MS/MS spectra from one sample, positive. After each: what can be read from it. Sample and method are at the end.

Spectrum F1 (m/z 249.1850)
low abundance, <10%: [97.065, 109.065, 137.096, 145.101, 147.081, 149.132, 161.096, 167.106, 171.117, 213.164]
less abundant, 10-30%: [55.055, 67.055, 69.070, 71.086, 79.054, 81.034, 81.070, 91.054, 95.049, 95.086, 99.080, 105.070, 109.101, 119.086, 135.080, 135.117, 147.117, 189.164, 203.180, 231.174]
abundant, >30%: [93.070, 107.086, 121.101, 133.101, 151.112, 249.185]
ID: Composition C16H25O2+; not identified further. RT = 321 s.
Fragment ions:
55.055: C4H7+ (C12H18O2 lost)
67.055: C5H7+ (C11H18O2 lost)
69.070: C5H9+ (C11H16O2 lost)
71.086: C5H11+ (C11H14O2 lost)
79.054: C6H7+ (C10H18O2 lost)
81.034: C5H5O+ (C11H20O lost)
81.070: C6H9+ (C10H16O2 lost)
91.054: C7H7+ (C9H18O2 lost)
93.070: C7H9+ (C9H16O2 lost)
95.049: C6H7O+ (C10H18O lost)
95.086: C7H11+ (C9H14O2 lost)
97.065: C6H9O+ (C10H16O lost)
99.080: C6H11O+ (C10H14O lost)
105.070: C8H9+ (C8H16O2 lost)
107.086: C8H11+ (C8H14O2 lost)
109.065: C7H9O+ (C9H16O lost)
109.101: C8H13+ (C8H12O2 lost)
119.086: C9H11+ (C7H14O2 lost)
133.101: C10H13+ (C6H12O2 lost)
135.080: C9H11O+ (C7H14O lost)
135.117: C10H15+ (C6H10O2 lost)
137.096: C9H13O+ (C7H12O lost)
145.101: C11H13+ (C5H12O2 lost)
147.081: C10H11O+ (C6H14O lost)
147.117: C11H15+ (C5H10O2 lost)
149.132: C11H17+ (C5H8O2 lost)
151.112: C10H15O+ (C6H10O lost)
161.096: C11H13O+ (C5H12O lost)
167.106: C10H15O2+ (C6H10 lost)
171.117: C13H15+ (C3H10O2 lost)
189.164: C14H21+ (C2H4O2 lost)
203.180: C15H23+ (CH2O2 lost)
213.164: C16H21+ (2 H2O lost)
231.174: C16H23O+ (H2O lost)
249.185: C16H25O2+ (precursor)

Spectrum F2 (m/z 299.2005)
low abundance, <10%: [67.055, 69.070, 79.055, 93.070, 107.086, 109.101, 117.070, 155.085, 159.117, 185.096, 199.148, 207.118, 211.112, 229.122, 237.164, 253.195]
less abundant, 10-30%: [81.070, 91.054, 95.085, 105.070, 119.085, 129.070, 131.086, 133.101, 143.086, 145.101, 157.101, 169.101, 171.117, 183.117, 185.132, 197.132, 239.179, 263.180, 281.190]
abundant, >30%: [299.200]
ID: Composition C20H27O2+; not identified further. RT = 322 s.
Fragment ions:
67.055: C5H7+
69.070: C5H9+
79.055: C6H7+
81.070: C6H9+
91.054: C7H7+
93.070: C7H9+
95.085: C7H11+
105.070: C8H9+ (C12H18O2 lost)
107.086: C8H11+ (C12H16O2 lost)
109.101: C8H13+ (C12H14O2 lost)
117.070: C9H9+ (C11H18O2 lost)
119.085: C9H11+ (C11H16O2 lost)
129.070: C10H9+ (C10H18O2 lost)
131.086: C10H11+ (C10H16O2 lost)
133.101: C10H13+ (C10H14O2 lost)
143.086: C11H11+ (C9H16O2 lost)
145.101: C11H13+ (C9H14O2 lost)
155.085: C12H11+ (C8H16O2 lost)
157.101: C12H13+ (C8H14O2 lost)
159.117: C12H15+ (C8H12O2 lost)
169.101: C13H13+ (C7H14O2 lost)
171.117: C13H15+ (C7H12O2 lost)
183.117: C14H15+ (C6H12O2 lost)
185.096: C13H13O+ (C7H14O lost)
185.132: C14H17+ (C6H10O2 lost)
197.132: C15H17+ (C5H10O2 lost)
199.148: C15H19+ (C5H8O2 lost)
211.112: C15H15O+ (C5H12O lost)
229.122: C15H17O2+ (C5H10 lost)
237.164: C18H21+ (C2H6O2 lost)
239.179: C18H23+ (C2H4O2 lost)
253.195: C19H25+ (CH2O2 lost)
263.180: C20H23+ (2 H2O lost)
281.190: C20H25O+ (H2O lost)
299.200: C20H27O2+ (precursor)

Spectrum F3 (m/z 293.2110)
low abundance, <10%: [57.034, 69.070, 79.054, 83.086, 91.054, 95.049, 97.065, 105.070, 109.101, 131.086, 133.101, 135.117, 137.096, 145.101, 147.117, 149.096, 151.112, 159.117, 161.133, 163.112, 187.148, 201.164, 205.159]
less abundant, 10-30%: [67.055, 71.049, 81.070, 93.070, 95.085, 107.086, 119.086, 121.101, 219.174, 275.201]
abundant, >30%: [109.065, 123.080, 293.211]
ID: Composition C18H29O3+; not identified further. RT = 340 s.
Fragment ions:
57.034: C3H5O+
67.055: C5H7+
69.070: C5H9+
71.049: C4H7O+
79.054: C6H7+
81.070: C6H9+
83.086: C6H11+
91.054: C7H7+
93.070: C7H9+
95.049: C6H7O+ (C12H22O2 lost)
95.085: C7H11+ (C11H18O3 lost)
97.065: C6H9O+ (C12H20O2 lost)
105.070: C8H9+ (C10H20O3 lost)
107.086: C8H11+ (C10H18O3 lost)
109.065: C7H9O+ (C11H20O2 lost)
109.101: C8H13+ (C10H16O3 lost)
119.086: C9H11+ (C9H18O3 lost)
123.080: C8H11O+ (C10H18O2 lost)
131.086: C10H11+ (C8H18O3 lost)
133.101: C10H13+ (C8H16O3 lost)
135.117: C10H15+ (C8H14O3 lost)
137.096: C9H13O+ (C9H16O2 lost)
145.101: C11H13+ (C7H16O3 lost)
147.117: C11H15+ (C7H14O3 lost)
149.096: C10H13O+ (C8H16O2 lost)
151.112: C10H15O+ (C8H14O2 lost)
159.117: C12H15+ (C6H14O3 lost)
161.133: C12H17+ (C6H12O3 lost)
163.112: C11H15O+ (C7H14O2 lost)
187.148: C14H19+ (C4H10O3 lost)
201.164: C15H21+ (C3H8O3 lost)
205.159: C14H21O+ (C4H8O2 lost)
219.174: C15H23O+ (C3H6O2 lost)
275.201: C18H27O2+ (H2O lost)
293.211: C18H29O3+ (precursor)

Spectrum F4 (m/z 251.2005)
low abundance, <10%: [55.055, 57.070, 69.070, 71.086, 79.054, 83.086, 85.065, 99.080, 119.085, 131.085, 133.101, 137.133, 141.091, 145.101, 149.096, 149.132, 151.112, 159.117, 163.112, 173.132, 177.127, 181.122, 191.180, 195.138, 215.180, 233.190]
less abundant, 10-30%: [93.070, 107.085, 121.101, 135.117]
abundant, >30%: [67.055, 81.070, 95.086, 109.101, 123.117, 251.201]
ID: Composition C16H27O2+; not identified further. Likely class: Fatty Acyls. RT = 340 s.
Fragment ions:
55.055: C4H7+ (C12H20O2 lost)
57.070: C4H9+ (C12H18O2 lost)
67.055: C5H7+ (C11H20O2 lost)
69.070: C5H9+ (C11H18O2 lost)
71.086: C5H11+ (C11H16O2 lost)
79.054: C6H7+ (C10H20O2 lost)
81.070: C6H9+ (C10H18O2 lost)
83.086: C6H11+ (C10H16O2 lost)
85.065: C5H9O+ (C11H18O lost)
93.070: C7H9+ (C9H18O2 lost)
95.086: C7H11+ (C9H16O2 lost)
99.080: C6H11O+ (C10H16O lost)
107.085: C8H11+ (C8H16O2 lost)
109.101: C8H13+ (C8H14O2 lost)
119.085: C9H11+ (C7H16O2 lost)
123.117: C9H15+ (C7H12O2 lost)
131.085: C10H11+ (C6H16O2 lost)
133.101: C10H13+ (C6H14O2 lost)
135.117: C10H15+ (C6H12O2 lost)
137.133: C10H17+ (C6H10O2 lost)
141.091: C8H13O2+ (C8H14 lost)
149.096: C10H13O+ (C6H14O lost)
149.132: C11H17+ (C5H10O2 lost)
151.112: C10H15O+ (C6H12O lost)
163.112: C11H15O+ (C5H12O lost)
173.132: C13H17+ (C3H10O2 lost)
177.127: C12H17O+ (C4H10O lost)
181.122: C11H17O2+ (C5H10 lost)
191.180: C14H23+ (C2H4O2 lost)
195.138: C12H19O2+ (C4H8 lost)
215.180: C16H23+ (2 H2O lost)
233.190: C16H25O+ (H2O lost)
251.201: C16H27O2+ (precursor)

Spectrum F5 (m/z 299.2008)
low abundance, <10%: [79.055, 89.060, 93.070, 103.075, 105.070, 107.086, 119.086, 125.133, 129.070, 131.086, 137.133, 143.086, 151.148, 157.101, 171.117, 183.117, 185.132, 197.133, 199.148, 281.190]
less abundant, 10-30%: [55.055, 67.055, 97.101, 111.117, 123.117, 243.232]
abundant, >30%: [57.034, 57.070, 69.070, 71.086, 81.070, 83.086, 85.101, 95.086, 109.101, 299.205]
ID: Composition C20H27O2+; not identified further. RT = 348 s.
Fragment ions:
55.055: C4H7+
57.034: C3H5O+
57.070: C4H9+
67.055: C5H7+
69.070: C5H9+
71.086: C5H11+
81.070: C6H9+
83.086: C6H11+
85.101: C6H13+
93.070: C7H9+
95.086: C7H11+
97.101: C7H13+
103.075: C5H11O2+ (C15H16 lost)
105.070: C8H9+ (C12H18O2 lost)
109.101: C8H13+ (C12H14O2 lost)
111.117: C8H15+ (C12H12O2 lost)
119.086: C9H11+ (C11H16O2 lost)
123.117: C9H15+ (C11H12O2 lost)
125.133: C9H17+ (C11H10O2 lost)
129.070: C10H9+ (C10H18O2 lost)
137.133: C10H17+ (C10H10O2 lost)
143.086: C11H11+ (C9H16O2 lost)
151.148: C11H19+ (C9H8O2 lost)
157.101: C12H13+ (C8H14O2 lost)
171.117: C13H15+ (C7H12O2 lost)
185.132: C14H17+ (C6H10O2 lost)
197.133: C15H17+ (C5H10O2 lost)
281.190: C20H25O+ (H2O lost)

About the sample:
Source given for the study: environmental samples
Acquired on: Q Exactive
Preparation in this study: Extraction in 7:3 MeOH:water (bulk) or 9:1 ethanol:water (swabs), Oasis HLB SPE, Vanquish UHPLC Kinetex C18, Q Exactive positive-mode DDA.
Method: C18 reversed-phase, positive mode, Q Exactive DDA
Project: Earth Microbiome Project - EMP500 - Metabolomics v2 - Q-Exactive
